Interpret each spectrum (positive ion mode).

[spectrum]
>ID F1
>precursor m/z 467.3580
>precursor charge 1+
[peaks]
57.071 <10> (C4H9+)
71.086 <21> (C5H11+)
73.065 <5> (C4H9O+)
83.086 <4>
85.102 <25> (C6H13+)
87.045 <3>
89.060 <100> (C4H9O2+)
107.071 <3>
117.091 <5> (C6H13O2+)
133.086 <58> (C6H13O3+)
141.164 <3>
177.112 <14> (C8H17O4+)
213.185 <18> (C13H25O2+)
317.211 <4>
Interpretation: C24H51O8+; most likely C24H50O8 as [M+H]+. No structure assigned. Eluted at 46.7 min.
Structure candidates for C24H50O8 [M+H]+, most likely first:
0.47 CCCCCCCCCCOCCOCCOCCOCCOCCOCCOCCO
0.53 other

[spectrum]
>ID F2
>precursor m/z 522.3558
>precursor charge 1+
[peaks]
86.061 <7> (C4H8NO+)
86.097 <4> (C5H12N+)
89.060 <2>
104.107 <79> (C5H14NO+)
105.111 <1>
133.086 <2>
174.092 <1>
184.073 <100> (C5H15NO4P+)
185.077 <2>
258.110 <2>
339.289 <8> (C21H39O3+)
504.345 <12> (C26H51NO6P+ loss of H2O)
505.348 <1>
522.356 <23> (precursor)
Interpretation: Level 3: LPC 18:1 | C26H52NO7P | [M+H]+. Eluted at 46.6 min.

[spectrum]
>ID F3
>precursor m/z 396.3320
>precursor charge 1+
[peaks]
57.071 <9> (C4H9+)
71.086 <20> (C5H11+)
85.102 <24> (C6H13+)
89.060 <100> (C4H9O2+)
133.086 <89> (C6H13O3+)
151.096 <9> (C6H15O4+)
177.112 <19> (C8H17O4+)
195.123 <7> (C8H19O5+)
229.216 <9>
239.149 <53> (C10H23O6+)
271.060 <41>
272.063 <12>
339.123 <6>
379.305 <28> (C20H43O6+ loss of NH3)
Interpretation: C20H46NO6+; most likely C20H42O6 as [M+NH4]+. No structure assigned. Eluted at 46.9 min.
Structure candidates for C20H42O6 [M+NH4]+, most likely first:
0.52 2-[2-[2-[2-(2-decoxyethoxy)ethoxy]ethoxy]ethoxy]ethanol, CCCCCCCCCCOCCOCCOCCOCCOCCO
0.06 CCCCC(C)CCCCOCCOCCOCCOCCOCCO
0.05 CCCCCCC(C)CCOCCOCCOCCOCCOCCO
0.04 CC(C)CCCCCCCOCCOCCOCCOCCOCCO
0.04 CCCCCC(C)CCCOCCOCCOCCOCCOCCO
0.29 other

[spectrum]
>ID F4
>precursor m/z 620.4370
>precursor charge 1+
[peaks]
57.071 <14> (C4H9+)
87.045 <17> (C4H7O2+)
89.060 <89> (C4H9O2+)
121.065 <11> (C8H9O+)
131.070 <10> (C6H11O3+)
133.086 <100> (C6H13O3+)
165.091 <22> (C10H13O2+)
177.112 <32> (C8H17O4+)
209.117 <12> (C12H17O3+)
233.190 <24> (C16H25O+)
259.206 <10> (C18H27O+)
277.216 <69> (C18H29O2+)
321.242 <21> (C20H33O3+)
491.285 <8> (C24H43O10+)
Interpretation: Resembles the [M+NH4]+ spectrum of Nonoxynol-9 (CCCCCCCCCc1ccc(OCCOCCOCCOCCOCCOCCOCCOCCOCCO)cc1, m/z 634.4525); the precursor differs by -CH2. So [M+NH4]+ of C32H58O10. Most simply one CH2 fewer (demethylated form or lower homolog), position undetermined. Treat the relationship as a lead only. Eluted at 47.1 min.

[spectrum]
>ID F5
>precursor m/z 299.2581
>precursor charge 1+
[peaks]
57.071 <10> (C4H9+)
69.071 <11> (C5H9+)
71.086 <10> (C5H11+)
81.070 <14> (C6H9+)
83.086 <14> (C6H11+)
85.102 <9> (C6H13+)
95.086 <16> (C7H11+)
97.102 <10> (C7H13+)
109.101 <13> (C8H13+)
123.117 <9> (C9H15+)
211.058 <11>
271.060 <14>
281.190 <9>
299.258 <100> (precursor)
Interpretation: Composition C18H35O3+; not identified further. Eluted at 46.7 min.
Structure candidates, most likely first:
0.10 FA 18:1+1O, CCCCCCCCC1OC1CCCCCCCC(=O)O as [M+H]+
0.04 9,10-Dihydroxystearic acid, CCCCCCCCC(O)C(O)CCCCCCCC(=O)O as [M+H-H2O]+
0.86 other

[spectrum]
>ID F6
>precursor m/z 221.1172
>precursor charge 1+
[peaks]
57.071 <2> (C4H9+)
133.101 <1> (C10H13+ loss of C3H4O3)
137.060 <7> (C8H9O2+ loss of C5H8O)
151.112 <2> (C10H15O+ loss of C3H2O2)
161.096 <3> (C11H13O+ loss of C2H4O2)
165.055 <18> (C9H9O3+ loss of C4H8)
175.112 <2> (C12H15O+ loss of CH2O2)
175.148 <1>
179.107 <4> (C11H15O2+ loss of C2H2O)
193.122 <13> (C12H17O2+ loss of CO)
193.158 <2>
203.180 <2>
205.159 <3>
221.117 <100> (precursor)
Interpretation: Composition C13H17O3+; not identified further. Eluted at 46.5 min.

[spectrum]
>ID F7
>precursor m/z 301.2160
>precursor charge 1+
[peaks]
81.070 <6> (C6H9+)
109.101 <8> (C8H13+)
163.075 <49> (C10H11O2+)
175.148 <7> (C13H19+)
187.112 <6> (C13H15O+)
217.159 <17> (C15H21O+ loss of C5H8O)
225.164 <7> (C17H21+ loss of C3H8O2)
241.195 <15> (C18H25+ loss of C2H4O2)
243.174 <9> (C17H23O+ loss of C3H6O)
255.210 <10>
259.205 <9> (C18H27O+ loss of C2H2O)
265.195 <8>
283.205 <32>
301.216 <100> (precursor)
Interpretation: Composition C20H29O2+; not identified further. Eluted at 46.9 min.

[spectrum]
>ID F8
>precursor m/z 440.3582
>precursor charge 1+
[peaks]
57.071 <6> (C4H9+)
71.086 <19> (C5H11+)
85.102 <22> (C6H13+)
89.060 <100> (C4H9O2+)
114.092 <8>
133.086 <77> (C6H13O3+)
165.127 <8> (C11H17O+)
177.112 <27> (C8H17O4+)
195.123 <5> (C8H19O5+)
229.216 <11> (C14H29O2+)
239.149 <5> (C10H23O6+)
283.175 <30> (C12H27O7+)
317.211 <5>
423.331 <14> (C22H47O7+ loss of NH3)
Interpretation: C22H50NO7+; most likely C22H46O7 as [M+NH4]+. No structure assigned. Eluted at 46.7 min.
Structure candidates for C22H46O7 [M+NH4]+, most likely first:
0.45 CCCCCCCCCCOCCOCCOCCOCCOCCOCCO
0.06 CC(C)CCCCCCCOCCOCCOCCOCCOCCOCCO
0.49 other

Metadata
Source: Aspergillus nidulans
Mass spectrometer: Q Exactive
Preparation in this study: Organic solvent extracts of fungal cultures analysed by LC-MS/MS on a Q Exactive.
Sample: strain: FGSC A4; genotype: wild type; extract: organic solvent extract
Study: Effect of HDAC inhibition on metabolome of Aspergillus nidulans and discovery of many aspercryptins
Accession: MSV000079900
